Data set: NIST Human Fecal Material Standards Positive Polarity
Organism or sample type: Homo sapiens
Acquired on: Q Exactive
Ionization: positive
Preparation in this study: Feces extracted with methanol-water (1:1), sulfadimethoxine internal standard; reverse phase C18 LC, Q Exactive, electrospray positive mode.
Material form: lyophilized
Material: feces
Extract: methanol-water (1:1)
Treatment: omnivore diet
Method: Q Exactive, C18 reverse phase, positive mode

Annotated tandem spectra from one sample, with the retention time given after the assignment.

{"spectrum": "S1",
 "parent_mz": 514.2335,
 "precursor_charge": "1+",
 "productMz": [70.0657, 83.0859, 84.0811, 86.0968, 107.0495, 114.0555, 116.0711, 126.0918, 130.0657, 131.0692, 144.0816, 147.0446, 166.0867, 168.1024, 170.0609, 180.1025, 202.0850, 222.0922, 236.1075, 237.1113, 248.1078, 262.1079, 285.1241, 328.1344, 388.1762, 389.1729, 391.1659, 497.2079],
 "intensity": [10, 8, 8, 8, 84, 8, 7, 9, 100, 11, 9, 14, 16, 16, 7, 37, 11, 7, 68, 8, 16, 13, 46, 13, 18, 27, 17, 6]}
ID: The ion is C30H32N3O5+. Likely class: Carboxylic acids and derivatives. (p = 0.94). RT = 3.47 min.
Peak formulas, by exact mass: m/z 497.2079 C30H29N2O5+ (NH3 lost) | m/z 391.1659 C23H23N2O4+ (C7H9NO lost) | m/z 328.1344 C22H18NO2+ (C8H14N2O3 lost) | m/z 285.1241 C16H17N2O3+ | m/z 262.1079 C14H16NO4+ | m/z 248.1078 C17H14NO+ | m/z 236.1075 C16H14NO+ | m/z 222.0922 C15H12NO+ | m/z 180.1025 C10H14NO2+ | m/z 170.0609 C11H8NO+ | m/z 168.1024 C9H14NO2+ | m/z 166.0867 C9H12NO2+ | m/z 147.0446 C9H7O2+ | m/z 144.0816 C10H10N+ | m/z 130.0657 C9H8N+ | m/z 126.0918 C7H12NO+ | m/z 116.0711 C5H10NO2+ | m/z 114.0555 C5H8NO2+ | m/z 107.0495 C7H7O+ | m/z 86.0968 C5H12N+ | m/z 84.0811 C5H10N+ | m/z 83.0859 C6H11+ | m/z 70.0657 C4H8N+

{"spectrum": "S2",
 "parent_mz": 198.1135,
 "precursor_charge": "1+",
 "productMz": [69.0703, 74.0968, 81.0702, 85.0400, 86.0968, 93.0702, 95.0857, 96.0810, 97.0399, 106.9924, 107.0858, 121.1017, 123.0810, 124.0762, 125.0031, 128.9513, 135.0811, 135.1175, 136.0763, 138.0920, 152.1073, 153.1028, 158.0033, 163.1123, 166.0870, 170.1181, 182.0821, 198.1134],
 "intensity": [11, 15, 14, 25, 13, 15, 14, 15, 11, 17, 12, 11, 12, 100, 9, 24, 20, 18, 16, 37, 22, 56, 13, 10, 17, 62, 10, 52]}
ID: The ion is C10H16NO3+. (p = 0.91). RT = 2.72 min.
Peak formulas, by exact mass: m/z 198.1134 C10H16NO3+ (precursor) | m/z 182.0821 C9H12NO3+ (CH4 lost) | m/z 170.1181 C9H16NO2+ (CO lost) | m/z 166.0870 C9H12NO2+ (CH4O lost) | m/z 152.1073 C9H14NO+ (CH2O2 lost) | m/z 138.0920 C8H12NO+ (C2H4O2 lost) | m/z 136.0763 C8H10NO+ (C2H6O2 lost) | m/z 135.0811 C9H11O+ (CH5NO2 lost) | m/z 124.0762 C7H10NO+ (C3H6O2 lost) | m/z 123.0810 C8H11O+ (C2H5NO2 lost) | m/z 121.1017 C9H13+ (CH3NO3 lost) | m/z 107.0858 C8H11+ (C2H5NO3 lost) | m/z 96.0810 C6H10N+ (C4H6O3 lost) | m/z 95.0857 C7H11+ (C3H5NO3 lost) | m/z 93.0702 C7H9+ (C3H7NO3 lost) | m/z 86.0968 C5H12N+ (C5H4O3 lost) | m/z 81.0702 C6H9+ (C4H7NO3 lost) | m/z 74.0968 C4H12N+ (C6H4O3 lost) | m/z 69.0703 C5H9+ (C5H7NO3 lost)

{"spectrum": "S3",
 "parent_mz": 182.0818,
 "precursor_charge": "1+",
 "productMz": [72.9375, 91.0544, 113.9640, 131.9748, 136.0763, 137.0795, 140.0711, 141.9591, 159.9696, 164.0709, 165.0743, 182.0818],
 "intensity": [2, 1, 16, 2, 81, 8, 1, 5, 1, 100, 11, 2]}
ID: C9H12NO3+; most likely C9H11NO3 as [M+H]+. No structure assigned. (p = 0.90). RT = 2.88 min.
Peak formulas, by exact mass: m/z 182.0818 C9H12NO3+ (precursor) | m/z 164.0709 C9H10NO2+ (H2O lost) | m/z 136.0763 C8H10NO+ (CH2O2 lost)

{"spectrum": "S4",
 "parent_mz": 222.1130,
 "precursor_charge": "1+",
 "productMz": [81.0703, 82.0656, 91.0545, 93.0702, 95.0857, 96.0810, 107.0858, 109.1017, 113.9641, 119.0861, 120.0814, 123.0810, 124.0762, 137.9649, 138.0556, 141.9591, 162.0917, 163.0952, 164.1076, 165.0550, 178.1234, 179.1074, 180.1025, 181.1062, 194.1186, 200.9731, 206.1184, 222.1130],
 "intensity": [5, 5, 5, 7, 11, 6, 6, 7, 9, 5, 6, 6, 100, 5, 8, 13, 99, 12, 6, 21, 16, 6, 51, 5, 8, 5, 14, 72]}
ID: The ion is C12H16NO3+. (p = 0.96). RT = 3.34 min.
Peak formulas, by exact mass: m/z 222.1130 C12H16NO3+ (precursor) | m/z 194.1186 C11H16NO2+ (CO lost) | m/z 180.1025 C10H14NO2+ (C2H2O lost) | m/z 179.1074 C11H15O2+ (HNCO lost) | m/z 178.1234 C11H16NO+ (CO2 lost) | m/z 165.0550 C9H9O3+ (C3H7N lost) | m/z 164.1076 C10H14NO+ (C2H2O2 lost) | m/z 162.0917 C10H12NO+ (C2H4O2 lost) | m/z 138.0556 C7H8NO2+ (C5H8O lost) | m/z 124.0762 C7H10NO+ (C5H6O2 lost) | m/z 123.0810 C8H11O+ (C4H5NO2 lost) | m/z 120.0814 C8H10N+ (C4H6O3 lost) | m/z 119.0861 C9H11+ (C3H5NO3 lost) | m/z 109.1017 C8H13+ (C4H3NO3 lost) | m/z 107.0858 C8H11+ (C4H5NO3 lost) | m/z 96.0810 C6H10N+ (C6H6O3 lost) | m/z 95.0857 C7H11+ (C5H5NO3 lost) | m/z 93.0702 C7H9+ (C5H7NO3 lost) | m/z 91.0545 C7H7+ (C5H9NO3 lost) | m/z 82.0656 C5H8N+ (C7H8O3 lost) | m/z 81.0703 C6H9+ (C6H7NO3 lost)

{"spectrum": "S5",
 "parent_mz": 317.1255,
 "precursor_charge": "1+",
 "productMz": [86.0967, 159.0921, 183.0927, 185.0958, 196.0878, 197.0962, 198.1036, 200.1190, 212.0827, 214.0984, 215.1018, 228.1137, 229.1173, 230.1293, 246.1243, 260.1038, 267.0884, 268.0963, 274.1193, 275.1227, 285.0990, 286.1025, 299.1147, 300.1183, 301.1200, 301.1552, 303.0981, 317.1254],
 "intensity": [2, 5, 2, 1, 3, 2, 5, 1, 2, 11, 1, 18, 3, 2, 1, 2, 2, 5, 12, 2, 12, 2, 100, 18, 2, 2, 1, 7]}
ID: C15H17N4O4+; most likely C15H16N4O4 as [M+H]+. No structure assigned. Likely class: Pteridines and derivatives. (p = 0.95). RT = 2.80 min.
Peak formulas, by exact mass: m/z 317.1254 C15H17N4O4+ (precursor) | m/z 299.1147 C15H15N4O3+ (H2O lost) | m/z 285.0990 C14H13N4O3+ (CH4O lost) | m/z 274.1193 C14H16N3O3+ (HNCO lost) | m/z 228.1137 C13H14N3O+ (C2H3NO3 lost) | m/z 214.0984 C12H12N3O+ (C3H5NO3 lost) | m/z 198.1036 C12H12N3+ (C3H5NO4 lost) | m/z 159.0921 C10H11N2+ (C5H6N2O4 lost)

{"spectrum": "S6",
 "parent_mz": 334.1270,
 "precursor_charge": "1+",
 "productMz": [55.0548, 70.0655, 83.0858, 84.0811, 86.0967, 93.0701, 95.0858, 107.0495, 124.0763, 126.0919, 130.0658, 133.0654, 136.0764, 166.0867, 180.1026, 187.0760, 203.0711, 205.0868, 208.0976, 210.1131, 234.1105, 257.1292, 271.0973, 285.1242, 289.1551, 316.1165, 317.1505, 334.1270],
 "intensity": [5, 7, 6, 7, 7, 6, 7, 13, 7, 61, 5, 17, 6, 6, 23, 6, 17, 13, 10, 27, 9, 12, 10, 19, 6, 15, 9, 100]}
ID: The ion is C15H21NNaO6+. Another ion of the same compound would help confirm this. (p = 0.95). RT = 2.97 min.
Peak formulas, by exact mass: m/z 334.1270 C15H21NNaO6+ (precursor) | m/z 316.1165 C15H19NNaO5+ (H2O lost) | m/z 234.1105 C11H17NNaO3+ (C4H4O3 lost) | m/z 210.1131 C11H16NO3+ (C4H5NaO3 lost) | m/z 208.0976 C11H14NO3+ (C4H7NaO3 lost) | m/z 205.0868 C12H13O3+ (C3H8NNaO3 lost) | m/z 203.0711 C12H11O3+ (C3H10NNaO3 lost) | m/z 187.0760 C12H11O2+ (C3H10NNaO4 lost) | m/z 180.1026 C10H14NO2+ (C5H7NaO4 lost) | m/z 166.0867 C9H12NO2+ (C6H9NaO4 lost) | m/z 136.0764 C8H10NO+ (C7H11NaO5 lost) | m/z 133.0654 C9H9O+ | m/z 130.0658 C9H8N+ | m/z 126.0919 C7H12NO+ | m/z 124.0763 C7H10NO+ | m/z 107.0495 C7H7O+ | m/z 95.0858 C7H11+ | m/z 93.0701 C7H9+ | m/z 86.0967 C5H12N+ | m/z 84.0811 C5H10N+ | m/z 83.0858 C6H11+ | m/z 70.0655 C4H8N+ | m/z 55.0548 C4H7+

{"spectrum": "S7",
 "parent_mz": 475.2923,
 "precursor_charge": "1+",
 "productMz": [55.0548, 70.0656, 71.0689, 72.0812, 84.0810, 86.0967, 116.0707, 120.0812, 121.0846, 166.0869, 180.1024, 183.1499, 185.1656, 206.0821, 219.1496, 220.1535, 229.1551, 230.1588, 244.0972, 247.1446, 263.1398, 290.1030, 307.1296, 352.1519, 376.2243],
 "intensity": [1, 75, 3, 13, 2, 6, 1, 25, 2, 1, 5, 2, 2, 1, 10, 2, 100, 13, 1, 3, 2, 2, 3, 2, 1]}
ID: C25H39N4O5+; most likely C25H38N4O5 as [M+H]+. No structure assigned. Likely class: Polypeptides. (p = 1.00). RT = 3.07 min.
Peak formulas, by exact mass: m/z 229.1551 C11H21N2O3+ | m/z 219.1496 C13H19N2O+ | m/z 180.1024 C10H14NO2+ | m/z 120.0812 C8H10N+ | m/z 86.0967 C5H12N+ | m/z 72.0812 C4H10N+ | m/z 70.0656 C4H8N+
Candidates for C25H38N4O5 [M+H]+, with the chance of each: CCC(C)C(NC(=O)C1CCCN1C(=O)C(Cc1ccccc1)NC(=O)C(N)C(C)C)C(=O)O (in silico): 0.08 | CC(C)CC(NC(=O)C1CCCN1C(=O)C(Cc1ccccc1)NC(=O)C(N)C(C)C)C(=O)O (in silico): 0.07 | none of these: 0.85

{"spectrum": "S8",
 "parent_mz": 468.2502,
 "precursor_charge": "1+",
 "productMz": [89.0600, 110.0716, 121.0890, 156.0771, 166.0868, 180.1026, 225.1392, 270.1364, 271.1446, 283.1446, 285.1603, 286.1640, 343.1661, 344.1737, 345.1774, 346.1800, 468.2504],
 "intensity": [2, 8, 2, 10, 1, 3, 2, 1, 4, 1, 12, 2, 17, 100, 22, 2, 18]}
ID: The ion is C26H34N3O5+. Possibly formed in the source. (p = 0.93). RT = 3.20 min.
Peak formulas, by exact mass: m/z 468.2504 C26H34N3O5+ (precursor) | m/z 344.1737 C19H24N2O4+• | m/z 343.1661 C19H23N2O4+ (C7H11NO lost) | m/z 285.1603 C17H21N2O2+ (C9H13NO3 lost) | m/z 271.1446 C16H19N2O2+ (C10H15NO3 lost) | m/z 156.0771 C6H10N3O2+ | m/z 110.0716 C5H8N3+

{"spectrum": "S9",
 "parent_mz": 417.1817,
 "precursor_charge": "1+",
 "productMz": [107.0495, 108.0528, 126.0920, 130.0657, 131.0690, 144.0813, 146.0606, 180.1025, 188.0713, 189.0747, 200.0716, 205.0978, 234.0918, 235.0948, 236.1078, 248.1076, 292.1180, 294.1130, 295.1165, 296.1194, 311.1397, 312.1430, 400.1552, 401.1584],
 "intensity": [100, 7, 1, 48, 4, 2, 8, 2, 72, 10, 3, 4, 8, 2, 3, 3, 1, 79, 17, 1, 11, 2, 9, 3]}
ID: C25H25N2O4+; most likely C25H24N2O4 as [M+H]+. No structure assigned. (p = 0.99). RT = 3.25 min.
Peak formulas, by exact mass: m/z 400.1552 C25H22NO4+ (NH3 lost) | m/z 311.1397 C18H19N2O3+ (C7H6O lost) | m/z 294.1130 C18H16NO3+ (C7H9NO lost) | m/z 234.0918 C16H12NO+ (C9H13NO3 lost) | m/z 205.0978 C11H13N2O2+ | m/z 188.0713 C11H10NO2+ | m/z 146.0606 C9H8NO+ | m/z 130.0657 C9H8N+ | m/z 107.0495 C7H7O+

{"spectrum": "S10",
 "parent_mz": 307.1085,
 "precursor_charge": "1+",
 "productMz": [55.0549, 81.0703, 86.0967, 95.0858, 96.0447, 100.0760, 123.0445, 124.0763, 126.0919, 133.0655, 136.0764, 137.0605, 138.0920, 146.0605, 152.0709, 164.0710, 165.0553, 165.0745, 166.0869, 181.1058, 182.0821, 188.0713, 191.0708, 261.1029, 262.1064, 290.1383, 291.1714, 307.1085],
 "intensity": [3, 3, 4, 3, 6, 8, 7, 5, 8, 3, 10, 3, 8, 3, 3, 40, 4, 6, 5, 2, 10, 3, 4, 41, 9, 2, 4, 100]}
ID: Tentative composition C18H15N2O3+. (p = 0.59). RT = 2.95 min.
Peak formulas, by exact mass: m/z 307.1085 C18H15N2O3+ (precursor) | m/z 261.1029 C17H13N2O+ (CH2O2 lost) | m/z 191.0708 C11H11O3+ (C7H4N2 lost) | m/z 188.0713 C11H10NO2+ (C7H5NO lost) | m/z 165.0553 C9H9O3+ (C9H6N2 lost) | m/z 164.0710 C9H10NO2+ (C9H5NO lost) | m/z 152.0709 C8H10NO2+ (C10H5NO lost) | m/z 146.0605 C9H8NO+ (C9H7NO2 lost) | m/z 137.0605 C8H9O2+ (C10H6N2O lost) | m/z 136.0764 C8H10NO+ (C10H5NO2 lost) | m/z 133.0655 C9H9O+ (C9H6N2O2 lost) | m/z 123.0445 C7H7O2+ (C11H8N2O lost) | m/z 96.0447 C5H6NO+ | m/z 81.0703 C6H9+ | m/z 55.0549 C4H7+

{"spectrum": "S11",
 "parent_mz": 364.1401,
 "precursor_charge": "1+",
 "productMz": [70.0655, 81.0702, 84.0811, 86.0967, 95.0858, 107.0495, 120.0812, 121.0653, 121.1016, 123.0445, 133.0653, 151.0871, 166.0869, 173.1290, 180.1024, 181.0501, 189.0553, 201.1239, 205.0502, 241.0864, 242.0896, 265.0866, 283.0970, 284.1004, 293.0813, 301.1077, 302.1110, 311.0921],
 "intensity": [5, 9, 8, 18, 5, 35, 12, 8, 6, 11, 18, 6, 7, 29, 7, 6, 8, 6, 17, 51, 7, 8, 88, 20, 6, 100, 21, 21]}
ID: C18H22NO7+; most likely C18H18O7 as [M+NH4]+. No structure assigned. (p = 0.95). RT = 2.86 min.
Peak formulas, by exact mass: m/z 311.0921 C18H15O5+ (2 H2O + NH3 lost) | m/z 301.1077 C17H17O5+ (CH5NO2 lost) | m/z 293.0813 C18H13O4+ (H9NO3 lost) | m/z 283.0970 C17H15O4+ (CH7NO3 lost) | m/z 265.0866 C17H13O3+ (CH9NO4 lost) | m/z 241.0864 C15H13O3+ (C3H9NO4 lost) | m/z 205.0502 C11H9O4+ (C7H13NO3 lost) | m/z 189.0553 C11H9O3+ (C7H13NO4 lost) | m/z 181.0501 C9H9O4+ (C9H13NO3 lost) | m/z 180.1024 C10H14NO2+ (C8H8O5 lost) | m/z 166.0869 C9H12NO2+ (C9H10O5 lost) | m/z 133.0653 C9H9O+ | m/z 123.0445 C7H7O2+ | m/z 121.1016 C9H13+ | m/z 121.0653 C8H9O+ | m/z 107.0495 C7H7O+ | m/z 95.0858 C7H11+ | m/z 81.0702 C6H9+

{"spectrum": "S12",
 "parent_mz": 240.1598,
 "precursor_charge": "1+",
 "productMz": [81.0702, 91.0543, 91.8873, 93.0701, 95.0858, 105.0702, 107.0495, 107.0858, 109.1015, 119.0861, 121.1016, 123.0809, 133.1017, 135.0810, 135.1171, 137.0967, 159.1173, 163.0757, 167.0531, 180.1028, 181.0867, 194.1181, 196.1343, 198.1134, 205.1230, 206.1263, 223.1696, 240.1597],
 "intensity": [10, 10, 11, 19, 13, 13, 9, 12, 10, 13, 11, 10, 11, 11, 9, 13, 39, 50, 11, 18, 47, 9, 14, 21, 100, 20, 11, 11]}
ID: The ion is C13H22NO3+. (p = 1.00). RT = 3.41 min.
Peak formulas, by exact mass: m/z 240.1597 C13H22NO3+ (precursor) | m/z 205.1230 C13H17O2+ (H2O + NH3 lost) | m/z 198.1134 C10H16NO3+ (C3H6 lost) | m/z 196.1343 C11H18NO2+ (C2H4O lost) | m/z 194.1181 C11H16NO2+ (C2H6O lost) | m/z 181.0867 C10H13O3+ (C3H9N lost) | m/z 180.1028 C10H14NO2+ (C3H8O lost) | m/z 163.0757 C10H11O2+ (C3H11NO lost) | m/z 159.1173 C12H15+ (CH7NO3 lost) | m/z 137.0967 C9H13O+ (C4H9NO2 lost) | m/z 135.1171 C10H15+ (C3H7NO3 lost) | m/z 135.0810 C9H11O+ (C4H11NO2 lost) | m/z 133.1017 C10H13+ (C3H9NO3 lost) | m/z 123.0809 C8H11O+ (C5H11NO2 lost) | m/z 121.1016 C9H13+ (C4H9NO3 lost) | m/z 119.0861 C9H11+ (C4H11NO3 lost) | m/z 109.1015 C8H13+ (C5H9NO3 lost) | m/z 107.0858 C8H11+ (C5H11NO3 lost) | m/z 107.0495 C7H7O+ (C6H15NO2 lost) | m/z 105.0702 C8H9+ (C5H13NO3 lost) | m/z 95.0858 C7H11+ (C6H11NO3 lost) | m/z 93.0701 C7H9+ (C6H13NO3 lost) | m/z 91.0543 C7H7+ (C6H15NO3 lost) | m/z 81.0702 C6H9+ (C7H13NO3 lost)

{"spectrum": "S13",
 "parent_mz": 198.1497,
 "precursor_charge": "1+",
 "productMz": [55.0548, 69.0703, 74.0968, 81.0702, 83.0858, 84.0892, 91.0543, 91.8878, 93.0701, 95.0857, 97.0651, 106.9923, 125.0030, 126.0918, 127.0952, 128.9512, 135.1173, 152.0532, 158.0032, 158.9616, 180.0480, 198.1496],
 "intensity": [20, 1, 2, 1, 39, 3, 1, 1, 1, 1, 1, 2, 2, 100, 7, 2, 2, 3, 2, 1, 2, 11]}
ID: The ion is C11H20NO2+. (p = 0.99). RT = 3.26 min.
Peak formulas, by exact mass: m/z 198.1496 C11H20NO2+ (precursor) | m/z 126.0918 C7H12NO+ (C4H8O lost) | m/z 83.0858 C6H11+ (C5H9NO2 lost) | m/z 55.0548 C4H7+ (C7H13NO2 lost)

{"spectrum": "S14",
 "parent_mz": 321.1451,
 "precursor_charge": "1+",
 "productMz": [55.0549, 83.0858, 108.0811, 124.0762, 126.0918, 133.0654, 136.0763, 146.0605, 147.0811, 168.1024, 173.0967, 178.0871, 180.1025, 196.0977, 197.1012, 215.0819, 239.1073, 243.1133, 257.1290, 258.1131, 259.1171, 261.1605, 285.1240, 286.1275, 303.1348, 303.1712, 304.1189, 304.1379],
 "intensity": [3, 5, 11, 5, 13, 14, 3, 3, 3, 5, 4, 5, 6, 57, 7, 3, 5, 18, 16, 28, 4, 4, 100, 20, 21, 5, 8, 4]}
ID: Tentative composition C16H21N2O5+. (p = 0.81). RT = 2.96 min.
Peak formulas, by exact mass: m/z 304.1189 C16H18NO5+ (NH3 lost) | m/z 303.1348 C16H19N2O4+ (H2O lost) | m/z 285.1240 C16H17N2O3+ (2 H2O lost) | m/z 258.1131 C15H16NO3+ (CH5NO2 lost) | m/z 257.1290 C15H17N2O2+ (CH2O2 + H2O lost) | m/z 243.1133 C14H15N2O2+ (C2H6O3 lost) | m/z 196.0977 C10H14NO3+ (C6H7NO2 lost) | m/z 180.1025 C10H14NO2+ (C6H7NO3 lost) | m/z 178.0871 C10H12NO2+ (C6H9NO3 lost) | m/z 168.1024 C9H14NO2+ (C7H7NO3 lost) | m/z 133.0654 C9H9O+ (C7H12N2O4 lost) | m/z 126.0918 C7H12NO+ (C9H9NO4 lost) | m/z 124.0762 C7H10NO+ (C9H11NO4 lost) | m/z 108.0811 C7H10N+ | m/z 83.0858 C6H11+

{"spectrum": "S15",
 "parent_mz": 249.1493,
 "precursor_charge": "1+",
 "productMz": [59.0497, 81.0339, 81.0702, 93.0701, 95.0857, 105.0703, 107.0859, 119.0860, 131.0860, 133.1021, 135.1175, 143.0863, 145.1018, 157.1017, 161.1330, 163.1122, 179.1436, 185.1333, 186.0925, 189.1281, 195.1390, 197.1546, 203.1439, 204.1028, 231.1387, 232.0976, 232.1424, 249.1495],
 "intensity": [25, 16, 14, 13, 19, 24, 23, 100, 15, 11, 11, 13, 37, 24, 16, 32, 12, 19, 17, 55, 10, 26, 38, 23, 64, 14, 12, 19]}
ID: The ion is C15H21O3+. (p = 1.00). RT = 2.82 min.
Peak formulas, by exact mass: m/z 249.1495 C15H21O3+ (precursor) | m/z 231.1387 C15H19O2+ (H2O lost) | m/z 203.1439 C14H19O+ (CH2O2 lost) | m/z 195.1390 C12H19O2+ (C3H2O lost) | m/z 189.1281 C13H17O+ (C2H4O2 lost) | m/z 185.1333 C14H17+ (CH2O2 + H2O lost) | m/z 179.1436 C12H19O+ (C3H2O2 lost) | m/z 163.1122 C11H15O+ (C4H6O2 lost) | m/z 161.1330 C12H17+ (C3H4O3 lost) | m/z 157.1017 C12H13+ (C3H8O3 lost) | m/z 145.1018 C11H13+ (C4H8O3 lost) | m/z 143.0863 C11H11+ (C4H10O3 lost) | m/z 135.1175 C10H15+ (C5H6O3 lost) | m/z 133.1021 C10H13+ (C5H8O3 lost) | m/z 131.0860 C10H11+ (C5H10O3 lost) | m/z 119.0860 C9H11+ (C6H10O3 lost) | m/z 107.0859 C8H11+ (C7H10O3 lost) | m/z 105.0703 C8H9+ (C7H12O3 lost) | m/z 95.0857 C7H11+ (C8H10O3 lost) | m/z 93.0701 C7H9+ (C8H12O3 lost) | m/z 81.0702 C6H9+ (C9H12O3 lost) | m/z 81.0339 C5H5O+ (C10H16O2 lost) | m/z 59.0497 C3H7O+ (C12H14O2 lost)

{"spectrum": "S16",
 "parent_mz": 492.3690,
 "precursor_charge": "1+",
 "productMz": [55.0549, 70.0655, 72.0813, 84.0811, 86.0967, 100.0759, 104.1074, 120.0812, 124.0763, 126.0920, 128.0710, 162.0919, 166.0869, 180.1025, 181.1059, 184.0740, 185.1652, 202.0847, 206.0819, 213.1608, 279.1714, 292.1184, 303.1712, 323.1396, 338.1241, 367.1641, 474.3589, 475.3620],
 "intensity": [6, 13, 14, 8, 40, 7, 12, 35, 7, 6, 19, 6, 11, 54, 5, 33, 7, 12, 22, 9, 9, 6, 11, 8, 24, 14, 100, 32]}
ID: Formula only (level 4): C29H49NO5, [M+H]+. RT = 3.30 min.
Peak formulas, by exact mass: m/z 474.3589 C29H48NO4+ (H2O lost) | m/z 206.0819 C11H12NO3+ | m/z 184.0740 C9H12O4+• | m/z 180.1025 C10H14NO2+ | m/z 166.0869 C9H12NO2+ | m/z 162.0919 C10H12NO+ | m/z 128.0710 C6H10NO2+ | m/z 126.0920 C7H12NO+ | m/z 124.0763 C7H10NO+ | m/z 120.0812 C8H10N+ | m/z 104.1074 C5H14NO+ | m/z 100.0759 C5H10NO+ | m/z 86.0967 C5H12N+ | m/z 84.0811 C5H10N+ | m/z 72.0813 C4H10N+ | m/z 70.0655 C4H8N+ | m/z 55.0549 C4H7+

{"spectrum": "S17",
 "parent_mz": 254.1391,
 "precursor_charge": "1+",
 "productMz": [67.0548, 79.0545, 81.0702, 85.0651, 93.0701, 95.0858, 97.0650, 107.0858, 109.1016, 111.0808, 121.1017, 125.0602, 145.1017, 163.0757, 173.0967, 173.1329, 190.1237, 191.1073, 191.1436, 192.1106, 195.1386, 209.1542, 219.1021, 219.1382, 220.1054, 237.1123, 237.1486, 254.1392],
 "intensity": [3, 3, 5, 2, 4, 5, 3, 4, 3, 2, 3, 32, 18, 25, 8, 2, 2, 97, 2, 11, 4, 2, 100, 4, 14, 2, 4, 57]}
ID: The ion is C13H20NO4+. Likely class: Phenylpropanoic acids. (p = 1.00). RT = 3.48 min.
Peak formulas, by exact mass: m/z 254.1392 C13H20NO4+ (precursor) | m/z 219.1021 C13H15O3+ (H2O + NH3 lost) | m/z 191.1073 C12H15O2+ (CH5NO2 lost) | m/z 173.0967 C12H13O+ (CH7NO3 lost) | m/z 163.0757 C10H11O2+ (C3H9NO2 lost) | m/z 145.1017 C11H13+ (C2H7NO4 lost) | m/z 125.0602 C7H9O2+ (C6H11NO2 lost) | m/z 107.0858 C8H11+ (C5H9NO4 lost) | m/z 95.0858 C7H11+ (C6H9NO4 lost) | m/z 93.0701 C7H9+ (C6H11NO4 lost) | m/z 81.0702 C6H9+ (C7H11NO4 lost)

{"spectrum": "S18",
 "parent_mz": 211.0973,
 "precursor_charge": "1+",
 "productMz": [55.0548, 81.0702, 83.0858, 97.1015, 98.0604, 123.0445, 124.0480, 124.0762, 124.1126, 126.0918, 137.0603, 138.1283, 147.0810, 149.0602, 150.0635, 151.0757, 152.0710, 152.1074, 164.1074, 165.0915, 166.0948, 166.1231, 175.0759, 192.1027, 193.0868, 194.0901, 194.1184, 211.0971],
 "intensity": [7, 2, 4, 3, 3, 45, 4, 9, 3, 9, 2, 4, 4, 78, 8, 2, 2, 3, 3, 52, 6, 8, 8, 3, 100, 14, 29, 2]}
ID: C11H15O4+; most likely C11H14O4 as [M+H]+. No structure assigned. (p = 0.97). RT = 2.73 min.
Peak formulas, by exact mass: m/z 211.0971 C11H15O4+ (precursor) | m/z 193.0868 C11H13O3+ (H2O lost) | m/z 175.0759 C11H11O2+ (2 H2O lost) | m/z 165.0915 C10H13O2+ (CH2O2 lost) | m/z 149.0602 C9H9O2+ (C2H6O2 lost) | m/z 123.0445 C7H7O2+ (C4H8O2 lost) | m/z 83.0858 C6H11+ (C5H4O4 lost) | m/z 55.0548 C4H7+ (C7H8O4 lost)
Candidates for C11H14O4 [M+H]+, with the chance of each: O=C(O)CCCCc1cc(O)cc(O)c1: 0.42 | 5-34DiHydroxyPhenylValeric acid, O=C(O)CCCCc1ccc(O)c(O)c1: 0.08 | none of these: 0.50

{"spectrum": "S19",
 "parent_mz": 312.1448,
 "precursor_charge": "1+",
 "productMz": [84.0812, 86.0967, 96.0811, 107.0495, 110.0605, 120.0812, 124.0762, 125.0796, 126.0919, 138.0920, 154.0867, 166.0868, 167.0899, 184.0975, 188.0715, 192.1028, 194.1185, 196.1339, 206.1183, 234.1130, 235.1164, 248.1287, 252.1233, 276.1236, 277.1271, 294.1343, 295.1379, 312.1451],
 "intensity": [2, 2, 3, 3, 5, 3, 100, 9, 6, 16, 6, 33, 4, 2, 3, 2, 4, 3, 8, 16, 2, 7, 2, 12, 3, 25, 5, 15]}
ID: C15H22NO6+; most likely C15H21NO6 as [M+H]+. No structure assigned. (p = 0.72). RT = 2.92 min.
Peak formulas, by exact mass: m/z 312.1451 C15H22NO6+ (precursor) | m/z 294.1343 C15H20NO5+ (H2O lost) | m/z 276.1236 C15H18NO4+ (2 H2O lost) | m/z 248.1287 C14H18NO3+ (CH2O2 + H2O lost) | m/z 234.1130 C13H16NO3+ (C2H6O3 lost) | m/z 206.1183 C12H16NO2+ (C3H6O4 lost) | m/z 166.0868 C9H12NO2+ (C6H10O4 lost) | m/z 154.0867 C8H12NO2+ (C7H10O4 lost) | m/z 138.0920 C8H12NO+ (C7H10O5 lost) | m/z 126.0919 C7H12NO+ (C8H10O5 lost) | m/z 124.0762 C7H10NO+ (C8H12O5 lost) | m/z 110.0605 C6H8NO+
Candidates for C15H21NO6 [M+H]+, with the chance of each: Domoic acid, CC(=CC=CC(C)C(=O)O)C1CNC(C(=O)O)C1CC(=O)O: 0.10 | none of these: 0.90

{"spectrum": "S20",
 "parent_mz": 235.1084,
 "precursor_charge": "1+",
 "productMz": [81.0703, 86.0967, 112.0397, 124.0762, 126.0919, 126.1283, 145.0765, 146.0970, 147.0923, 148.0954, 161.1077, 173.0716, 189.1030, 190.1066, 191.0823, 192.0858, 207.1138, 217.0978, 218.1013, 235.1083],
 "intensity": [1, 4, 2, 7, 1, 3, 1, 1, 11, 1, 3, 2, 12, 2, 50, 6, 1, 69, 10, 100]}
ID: The ion is C12H15N2O3+. (p = 1.00). RT = 2.74 min.
Peak formulas, by exact mass: m/z 235.1083 C12H15N2O3+ (precursor) | m/z 217.0978 C12H13N2O2+ (H2O lost) | m/z 191.0823 C10H11N2O2+ (C2H4O lost) | m/z 189.1030 C11H13N2O+ (CH2O2 lost) | m/z 161.1077 C10H13N2+ (C2H2O3 lost) | m/z 147.0923 C9H11N2+ (C3H4O3 lost) | m/z 124.0762 C7H10NO+ (C5H5NO2 lost)

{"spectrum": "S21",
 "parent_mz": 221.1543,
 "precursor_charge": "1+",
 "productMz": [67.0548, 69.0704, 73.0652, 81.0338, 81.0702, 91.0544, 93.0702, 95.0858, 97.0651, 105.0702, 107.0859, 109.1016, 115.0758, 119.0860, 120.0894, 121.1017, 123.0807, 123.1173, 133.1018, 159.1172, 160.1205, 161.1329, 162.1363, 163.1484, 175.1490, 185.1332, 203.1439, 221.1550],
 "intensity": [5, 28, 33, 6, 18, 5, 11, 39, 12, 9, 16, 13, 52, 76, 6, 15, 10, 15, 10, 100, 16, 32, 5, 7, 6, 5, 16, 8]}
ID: C14H21O2+; most likely C14H20O2 as [M+H]+. No structure assigned. (p = 0.88). RT = 2.82 min.
Peak formulas, by exact mass: m/z 221.1550 C14H21O2+ (precursor) | m/z 203.1439 C14H19O+ (H2O lost) | m/z 185.1332 C14H17+ (2 H2O lost) | m/z 175.1490 C13H19+ (CH2O2 lost) | m/z 163.1484 C12H19+ (C2H2O2 lost) | m/z 161.1329 C12H17+ (C2H4O2 lost) | m/z 159.1172 C12H15+ (C2H6O2 lost) | m/z 133.1018 C10H13+ (C4H8O2 lost) | m/z 123.1173 C9H15+ (C5H6O2 lost) | m/z 123.0807 C8H11O+ (C6H10O lost) | m/z 121.1017 C9H13+ (C5H8O2 lost) | m/z 119.0860 C9H11+ (C5H10O2 lost) | m/z 115.0758 C6H11O2+ (C8H10 lost) | m/z 109.1016 C8H13+ (C6H8O2 lost) | m/z 107.0859 C8H11+ (C6H10O2 lost) | m/z 105.0702 C8H9+ (C6H12O2 lost) | m/z 97.0651 C6H9O+ (C8H12O lost) | m/z 95.0858 C7H11+ (C7H10O2 lost) | m/z 93.0702 C7H9+ (C7H12O2 lost) | m/z 91.0544 C7H7+ (C7H14O2 lost) | m/z 81.0702 C6H9+ (C8H12O2 lost) | m/z 81.0338 C5H5O+ (C9H16O lost) | m/z 73.0652 C4H9O+ (C10H12O lost) | m/z 69.0704 C5H9+ (C9H12O2 lost) | m/z 67.0548 C5H7+ (C9H14O2 lost)
